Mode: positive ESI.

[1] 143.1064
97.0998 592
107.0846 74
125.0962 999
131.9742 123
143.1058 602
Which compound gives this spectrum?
C8H15O2+; most likely C8H14O2 as [M+H]+. No structure assigned. (p = 0.96). Retention 2.7 min.
Ranked candidates for C8H14O2 [M+H]+: CCCC1CCCC(=O)O1: 12% | gamma-Octanolactone, CCCCC1CCC(=O)O1: 11% | Octane-2,3-dione, CCCCCC(=O)C(C)=O: 3% | none of these: 74%
Peak formulas, by exact mass: 97.0998 C7H13+ (CH2O2 lost) | 107.0846 C8H11+ (2 H2O lost) | 125.0962 C8H13O+ (H2O lost) | 143.1058 C8H15O2+ (precursor)

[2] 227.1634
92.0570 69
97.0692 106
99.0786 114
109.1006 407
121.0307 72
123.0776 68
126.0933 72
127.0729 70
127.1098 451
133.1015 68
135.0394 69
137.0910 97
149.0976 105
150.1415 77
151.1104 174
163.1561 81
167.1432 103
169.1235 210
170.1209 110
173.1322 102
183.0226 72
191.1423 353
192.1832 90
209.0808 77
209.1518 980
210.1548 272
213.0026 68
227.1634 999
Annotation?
C13H23O3+; most likely C13H22O3 as [M+H]+. No structure assigned. (p = 0.91). Retention 2.9 min.
Peak formulas, by exact mass: 109.1006 C8H13+ (C5H10O3 lost) | 133.1015 C10H13+ (C3H10O3 lost) | 151.1104 C10H15O+ (C3H8O2 lost) | 167.1432 C11H19O+ (C2H4O2 lost) | 173.1322 C13H17+ (3 H2O lost) | 191.1423 C13H19O+ (2 H2O lost) | 209.1518 C13H21O2+ (H2O lost) | 227.1634 C13H23O3+ (precursor)

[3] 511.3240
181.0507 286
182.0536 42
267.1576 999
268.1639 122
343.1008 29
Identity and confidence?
Composition C26H48NaO8+; not identified further. (p = 0.98). Retention 3.0 min.

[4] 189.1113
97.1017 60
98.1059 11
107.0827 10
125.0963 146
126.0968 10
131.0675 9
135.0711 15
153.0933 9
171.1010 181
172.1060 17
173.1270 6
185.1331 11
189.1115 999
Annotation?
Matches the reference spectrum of Azelaic acid. Formula C9H16O4, ion [M+H]+, structure O=C(O)CCCCCCCC(=O)O. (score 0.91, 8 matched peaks). Retention 3.1 min.
Peak formulas, by exact mass: 97.1017 C7H13+ (C2H4O4 lost) | 125.0963 C8H13O+ (CH2O2 + H2O lost) | 171.1010 C9H15O3+ (H2O lost) | 189.1115 C9H17O4+ (precursor)

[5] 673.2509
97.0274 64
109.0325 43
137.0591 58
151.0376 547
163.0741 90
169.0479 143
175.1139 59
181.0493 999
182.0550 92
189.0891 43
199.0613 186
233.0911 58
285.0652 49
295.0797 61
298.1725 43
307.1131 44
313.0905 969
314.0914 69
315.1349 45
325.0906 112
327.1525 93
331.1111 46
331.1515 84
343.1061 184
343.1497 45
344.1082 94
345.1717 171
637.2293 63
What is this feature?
C34H41O14+; most likely C34H40O14 as [M+H]+. No structure assigned. (p = 0.96). Retention 3.5 min.
Ranked candidates for C34H40O14 [M+H]+: COc1cc(C(=O)OCC2OC(OCC3c4cc(CCCO)cc(OC)c4OC3c3ccc(O)c(OC)c3)C(O)C(O)C2O)ccc1O (in silico): 10% | COc1cc(OC2OC(COC(=O)c3ccc(O)c(OC)c3)C(O)C(O)C2O)cc(C2Oc3c(OC)cc(CCCO)cc3C2CO)c1: 6% | Saccharumoside A, COc1cc(C(=O)OCC2OC(Oc3ccc(C4Oc5c(OC)cc(CCCO)cc5C4CO)cc3OC)C(O)C(O)C2O)ccc1O: 3% | none of these: 81%
Peak formulas, by exact mass: 97.0274 C5H5O2+ | 137.0591 C8H9O2+ | 151.0376 C8H7O3+ | 163.0741 C10H11O2+ | 169.0479 C8H9O4+ | 181.0493 C9H9O4+ | 189.0891 C12H13O2+ | 295.0797 C14H15O7+ | 307.1131 C23H15O+ | 313.0905 C14H17O8+ | 315.1349 C22H19O2+ | 325.0906 C15H17O8+ | 331.1111 C25H15O+ | 331.1515 C19H23O5+ | 343.1497 C27H19+ | 345.1717 C13H29O10+ | 637.2293 C34H37O12+ (2 H2O lost)

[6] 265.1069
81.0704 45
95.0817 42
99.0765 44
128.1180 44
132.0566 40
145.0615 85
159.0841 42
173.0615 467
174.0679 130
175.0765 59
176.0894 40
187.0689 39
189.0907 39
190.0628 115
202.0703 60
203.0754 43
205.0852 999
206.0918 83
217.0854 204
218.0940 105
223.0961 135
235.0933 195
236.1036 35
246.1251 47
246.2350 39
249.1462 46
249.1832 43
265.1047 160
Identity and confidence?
Composition C14H17O5+; not identified further. (p = 1.00). Retention 3.6 min.
Peak formulas, by exact mass: 81.0704 C6H9+ (C8H8O5 lost) | 205.0852 C12H13O3+ (C2H4O2 lost) | 217.0854 C13H13O3+ (CH4O2 lost) | 223.0961 C12H15O4+ (C2H2O lost) | 265.1047 C14H17O5+ (precursor)

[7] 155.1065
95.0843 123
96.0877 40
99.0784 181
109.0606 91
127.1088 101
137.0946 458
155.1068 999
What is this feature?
C9H15O2+; most likely C9H14O2 as [M+H]+. No structure assigned. (p = 0.90). Retention 3.7 min.
Peak formulas, by exact mass: 95.0843 C7H11+ (C2H4O2 lost) | 137.0946 C9H13O+ (H2O lost) | 155.1068 C9H15O2+ (precursor)

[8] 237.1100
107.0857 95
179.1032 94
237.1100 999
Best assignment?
Composition C11H18NaO4+; not identified further. This ion alone may not settle the call. (p = 0.90). Retention 3.8 min.
Peak formulas, by exact mass: 107.0857 C8H11+ (C3H7NaO4 lost) | 179.1032 C9H16NaO2+ (C2H2O2 lost) | 237.1100 C11H18NaO4+ (precursor)

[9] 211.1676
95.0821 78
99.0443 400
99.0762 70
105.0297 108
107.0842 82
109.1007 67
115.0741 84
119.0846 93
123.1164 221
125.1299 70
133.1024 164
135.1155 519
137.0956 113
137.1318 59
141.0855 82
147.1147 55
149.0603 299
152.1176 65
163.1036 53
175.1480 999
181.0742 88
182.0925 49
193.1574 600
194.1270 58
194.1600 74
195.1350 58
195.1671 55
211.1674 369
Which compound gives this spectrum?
C13H23O2+; most likely C13H22O2 as [M+H]+. No structure assigned. (p = 0.91). Retention 3.9 min.
Peak formulas, by exact mass: 99.0443 C5H7O2+ (C8H16 lost) | 107.0842 C8H11+ (C5H12O2 lost) | 109.1007 C8H13+ (C5H10O2 lost) | 115.0741 C6H11O2+ (C7H12 lost) | 123.1164 C9H15+ (C4H8O2 lost) | 135.1155 C10H15+ (C3H8O2 lost) | 137.0956 C9H13O+ (C4H10O lost) | 137.1318 C10H17+ (C3H6O2 lost) | 175.1480 C13H19+ (2 H2O lost) | 193.1574 C13H21O+ (H2O lost) | 211.1674 C13H23O2+ (precursor)

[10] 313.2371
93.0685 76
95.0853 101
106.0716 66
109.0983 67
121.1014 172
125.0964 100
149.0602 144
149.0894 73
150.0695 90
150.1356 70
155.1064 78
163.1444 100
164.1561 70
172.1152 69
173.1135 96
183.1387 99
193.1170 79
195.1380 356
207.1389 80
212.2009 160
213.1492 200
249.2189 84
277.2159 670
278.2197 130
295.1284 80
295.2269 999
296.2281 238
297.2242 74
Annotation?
Composition C18H33O4+; not identified further. (p = 1.00). Retention 4.2 min.
Peak formulas, by exact mass: 93.0685 C7H9+ | 95.0853 C7H11+ | 121.1014 C9H13+ (C9H20O4 lost) | 125.0964 C8H13O+ (C10H20O3 lost) | 149.0602 C9H9O2+ (C9H24O2 lost) | 155.1064 C9H15O2+ (C9H18O2 lost) | 183.1387 C11H19O2+ (C7H14O2 lost) | 195.1380 C12H19O2+ (C6H14O2 lost) | 213.1492 C12H21O3+ (C6H12O lost) | 249.2189 C17H29O+ (CH2O2 + H2O lost) | 277.2159 C18H29O2+ (2 H2O lost) | 295.2269 C18H31O3+ (H2O lost)

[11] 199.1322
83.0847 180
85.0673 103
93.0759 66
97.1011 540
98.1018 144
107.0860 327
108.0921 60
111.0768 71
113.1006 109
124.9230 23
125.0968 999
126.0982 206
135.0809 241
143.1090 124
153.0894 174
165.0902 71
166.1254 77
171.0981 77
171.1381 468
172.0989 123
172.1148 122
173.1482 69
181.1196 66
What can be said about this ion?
Composition C11H19O3+; not identified further. (p = 1.00). Retention 4.3 min.
Peak formulas, by exact mass: 83.0847 C6H11+ (C5H8O3 lost) | 97.1011 C7H13+ (C4H6O3 lost) | 107.0860 C8H11+ (C3H8O3 lost) | 125.0968 C8H13O+ (C3H6O2 lost) | 135.0809 C9H11O+ (C2H8O2 lost) | 153.0894 C9H13O2+ (C2H6O lost) | 165.0902 C10H13O2+ (CH6O lost) | 171.1381 C10H19O2+ (CO lost)

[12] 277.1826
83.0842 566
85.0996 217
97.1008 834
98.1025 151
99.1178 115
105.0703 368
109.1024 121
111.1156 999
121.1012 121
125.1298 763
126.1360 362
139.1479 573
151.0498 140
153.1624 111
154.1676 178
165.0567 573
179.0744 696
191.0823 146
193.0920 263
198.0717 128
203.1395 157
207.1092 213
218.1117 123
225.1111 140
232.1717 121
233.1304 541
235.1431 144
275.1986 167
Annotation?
Composition C14H29O3S+; not identified further. (p = 0.97). Retention 4.5 min.
Peak formulas, by exact mass: 83.0842 C6H11+ (C8H18O3S lost) | 85.0996 C6H13+ (C8H16O3S lost) | 97.1008 C7H13+ (C7H16O3S lost) | 99.1178 C7H15+ (C7H14O3S lost) | 105.0703 C8H9+ (C6H20O3S lost) | 111.1156 C8H15+ (C6H14O3S lost) | 121.1012 C9H13+ (C5H16O3S lost) | 139.1479 C10H19+ (C4H10O3S lost) | 153.1624 C11H21+ (C3H8O3S lost) | 165.0567 C6H13O3S+ (C8H16 lost) | 179.0744 C7H15O3S+ (C7H14 lost)

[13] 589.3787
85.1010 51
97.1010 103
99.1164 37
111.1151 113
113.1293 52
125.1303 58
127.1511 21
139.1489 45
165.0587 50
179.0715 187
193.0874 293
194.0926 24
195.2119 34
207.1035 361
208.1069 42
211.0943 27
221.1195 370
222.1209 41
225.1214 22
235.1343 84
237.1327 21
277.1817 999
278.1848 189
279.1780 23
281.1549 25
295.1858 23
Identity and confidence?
Composition C28H61O8S2+; not identified further. (p = 0.96). Retention 4.6 min.
Peak formulas, by exact mass: 85.1010 C6H13+ | 97.1010 C7H13+ | 139.1489 C10H19+ | 165.0587 C6H13O3S+ | 193.0874 C8H17O3S+ | 207.1035 C9H19O3S+ | 221.1195 C10H21O3S+ | 235.1343 C11H23O3S+ | 277.1817 C14H29O3S+

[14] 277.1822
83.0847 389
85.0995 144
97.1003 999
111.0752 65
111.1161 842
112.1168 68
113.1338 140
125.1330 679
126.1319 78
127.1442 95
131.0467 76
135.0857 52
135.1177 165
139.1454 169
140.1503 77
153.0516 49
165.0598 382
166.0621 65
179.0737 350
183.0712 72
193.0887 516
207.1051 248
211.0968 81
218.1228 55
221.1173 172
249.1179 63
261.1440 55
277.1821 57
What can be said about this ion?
Composition C14H29O3S+; not identified further. (p = 0.97). Retention 4.6 min.
Peak formulas, by exact mass: 83.0847 C6H11+ (C8H18O3S lost) | 97.1003 C7H13+ (C7H16O3S lost) | 111.1161 C8H15+ (C6H14O3S lost) | 125.1330 C9H17+ (C5H12O3S lost) | 135.1177 C10H15+ (C4H14O3S lost) | 179.0737 C7H15O3S+ (C7H14 lost) | 193.0887 C8H17O3S+ (C6H12 lost) | 207.1051 C9H19O3S+ (C5H10 lost) | 277.1821 C14H29O3S+ (precursor)

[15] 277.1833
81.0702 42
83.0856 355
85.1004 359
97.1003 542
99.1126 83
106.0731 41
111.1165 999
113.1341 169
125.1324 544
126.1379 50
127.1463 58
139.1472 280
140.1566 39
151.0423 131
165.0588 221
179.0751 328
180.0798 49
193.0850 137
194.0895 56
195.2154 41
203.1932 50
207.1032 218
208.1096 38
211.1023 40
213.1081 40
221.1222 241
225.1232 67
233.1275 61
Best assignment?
Composition C14H29O3S+; not identified further. (p = 0.97). Retention 4.6 min.
Peak formulas, by exact mass: 81.0702 C6H9+ (C8H20O3S lost) | 83.0856 C6H11+ (C8H18O3S lost) | 85.1004 C6H13+ (C8H16O3S lost) | 97.1003 C7H13+ (C7H16O3S lost) | 111.1165 C8H15+ (C6H14O3S lost) | 125.1324 C9H17+ (C5H12O3S lost) | 139.1472 C10H19+ (C4H10O3S lost) | 151.0423 C5H11O3S+ (C9H18 lost) | 165.0588 C6H13O3S+ (C8H16 lost) | 207.1032 C9H19O3S+ (C5H10 lost)

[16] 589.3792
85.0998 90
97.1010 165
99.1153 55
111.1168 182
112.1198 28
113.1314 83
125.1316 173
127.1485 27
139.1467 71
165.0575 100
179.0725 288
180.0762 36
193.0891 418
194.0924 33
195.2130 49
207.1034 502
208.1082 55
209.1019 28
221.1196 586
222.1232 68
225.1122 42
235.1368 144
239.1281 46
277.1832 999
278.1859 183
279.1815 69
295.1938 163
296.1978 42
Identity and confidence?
Composition C28H61O8S2+; not identified further. (p = 0.96). Retention 4.6 min.
Peak formulas, by exact mass: 85.0998 C6H13+ | 97.1010 C7H13+ | 99.1153 C7H15+ | 111.1168 C8H15+ | 113.1314 C8H17+ | 125.1316 C9H17+ | 139.1467 C10H19+ | 165.0575 C6H13O3S+ | 179.0725 C7H15O3S+ | 193.0891 C8H17O3S+ | 207.1034 C9H19O3S+ | 221.1196 C10H21O3S+ | 225.1122 C12H17O4+ | 235.1368 C11H23O3S+ | 239.1281 C13H19O4+ | 277.1832 C14H29O3S+ | 295.1938 C14H31O4S+

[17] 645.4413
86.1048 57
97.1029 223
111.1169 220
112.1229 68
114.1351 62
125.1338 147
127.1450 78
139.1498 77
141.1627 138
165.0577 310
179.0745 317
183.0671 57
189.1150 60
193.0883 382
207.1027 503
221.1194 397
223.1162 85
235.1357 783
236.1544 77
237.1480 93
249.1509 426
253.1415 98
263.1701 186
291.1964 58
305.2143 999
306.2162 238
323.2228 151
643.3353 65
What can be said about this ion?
Composition C32H69O8S2+; not identified further. (p = 0.95). Retention 5.2 min.
Peak formulas, by exact mass: 111.1169 C8H15+ | 141.1627 C10H21+ | 165.0577 C6H13O3S+ | 179.0745 C7H15O3S+ | 183.0671 C6H15O4S+ | 193.0883 C8H17O3S+ | 207.1027 C9H19O3S+ | 221.1194 C10H21O3S+ | 235.1357 C11H23O3S+ | 237.1480 C14H21O3+ | 249.1509 C12H25O3S+ | 253.1415 C14H21O4+ | 305.2143 C16H33O3S+

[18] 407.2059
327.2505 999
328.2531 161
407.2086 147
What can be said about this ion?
C17H36NaO7S+; most likely C17H36O7S as [M+Na]+. No structure assigned. (p = 0.94). Retention 5.4 min.
Ranked candidates for C17H36O7S [M+Na]+: 2-[2-(2-undecoxyethoxy)ethoxy]ethyl hydrogen sulfate, CCCCCCCCCCCOCCOCCOCCOS(=O)(=O)O: 46% | none of these: 54%
Peak formulas, by exact mass: 327.2505 C17H36NaO4+ (SO3 lost) | 407.2086 C17H36NaO7S+ (precursor)

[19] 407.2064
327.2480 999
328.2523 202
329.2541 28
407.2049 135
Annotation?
C17H36NaO7S+; most likely C17H36O7S as [M+Na]+. No structure assigned. (p = 0.94). Retention 5.4 min.
Ranked candidates for C17H36O7S [M+Na]+: 2-[2-(2-undecoxyethoxy)ethoxy]ethyl hydrogen sulfate, CCCCCCCCCCCOCCOCCOCCOS(=O)(=O)O: 46% | none of these: 54%
Peak formulas, by exact mass: 327.2480 C17H36NaO4+ (SO3 lost) | 407.2049 C17H36NaO7S+ (precursor)

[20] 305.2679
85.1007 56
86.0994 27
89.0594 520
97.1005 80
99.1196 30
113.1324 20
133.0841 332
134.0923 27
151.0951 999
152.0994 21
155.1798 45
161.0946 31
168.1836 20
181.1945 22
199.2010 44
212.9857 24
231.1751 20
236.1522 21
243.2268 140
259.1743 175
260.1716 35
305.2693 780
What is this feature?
C17H37O4+; most likely C17H36O4 as [M+H]+. No structure assigned. (p = 0.98). Retention 5.4 min.
Ranked candidates for C17H36O4 [M+H]+: 2-[2-(2-undecoxyethoxy)ethoxy]ethanol, CCCCCCCCCCCOCCOCCOCCO: 59% | none of these: 41%
Peak formulas, by exact mass: 85.1007 C6H13+ | 97.1005 C7H13+ | 151.0951 C6H15O4+ (C11H22 lost) | 155.1798 C11H23+ (C6H14O4 lost) | 305.2693 C17H37O4+ (precursor)

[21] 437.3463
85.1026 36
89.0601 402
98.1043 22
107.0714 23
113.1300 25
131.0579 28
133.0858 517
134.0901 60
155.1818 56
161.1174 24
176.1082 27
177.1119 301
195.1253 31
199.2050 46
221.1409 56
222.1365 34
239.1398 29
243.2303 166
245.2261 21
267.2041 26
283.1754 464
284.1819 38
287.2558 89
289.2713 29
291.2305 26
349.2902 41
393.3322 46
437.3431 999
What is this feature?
C23H49O7+; most likely C23H48O7 as [M+H]+. No structure assigned. (p = 0.92). Retention 5.6 min.
Ranked candidates for C23H48O7 [M+H]+: CCCCCCCCCCCOCCOCCOCCOCCOCCOCCO: 40% | none of these: 60%
Peak formulas, by exact mass: 89.0601 C4H9O2+ | 133.0858 C6H13O3+ | 161.1174 C8H17O3+ | 177.1119 C8H17O4+ | 199.2050 C13H27O+ | 243.2303 C15H31O2+ (C8H18O5 lost) | 283.1754 C12H27O7+ (C11H22 lost) | 287.2558 C17H35O3+ (C6H14O4 lost) | 289.2713 C17H37O3+ (C6H12O4 lost) | 437.3431 C23H49O7+ (precursor)

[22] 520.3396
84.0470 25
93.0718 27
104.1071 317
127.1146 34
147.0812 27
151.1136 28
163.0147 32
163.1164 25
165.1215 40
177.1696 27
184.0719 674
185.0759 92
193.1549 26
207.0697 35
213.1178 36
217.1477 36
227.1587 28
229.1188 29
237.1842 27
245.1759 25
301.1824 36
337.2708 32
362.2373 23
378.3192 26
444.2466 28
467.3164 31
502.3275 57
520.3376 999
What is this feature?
LPC 18:2, C26H50NO7P, [M+H]+; lysophosphatidylcholine by its class-specific fragments. Retention 5.7 min.
Peak formulas, by exact mass: 104.1071 C5H14NO+ | 163.0147 C5H8O4P+ | 184.0719 C5H15NO4P+ | 229.1188 C8H22O5P+ | 237.1842 C15H25O2+ | 337.2708 C21H37O3+ (C5H14NO4P lost) | 502.3275 C26H49NO6P+ (H2O lost) | 520.3376 C26H51NO7P+ (precursor)

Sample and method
Sample origin: Homo sapiens
Instrument: maXis
Preparation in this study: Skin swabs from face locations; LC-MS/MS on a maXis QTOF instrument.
Treatment: Colgate facial cleanser
Material: facial skin swab
Time: day 1, 24 hours after first use
Study: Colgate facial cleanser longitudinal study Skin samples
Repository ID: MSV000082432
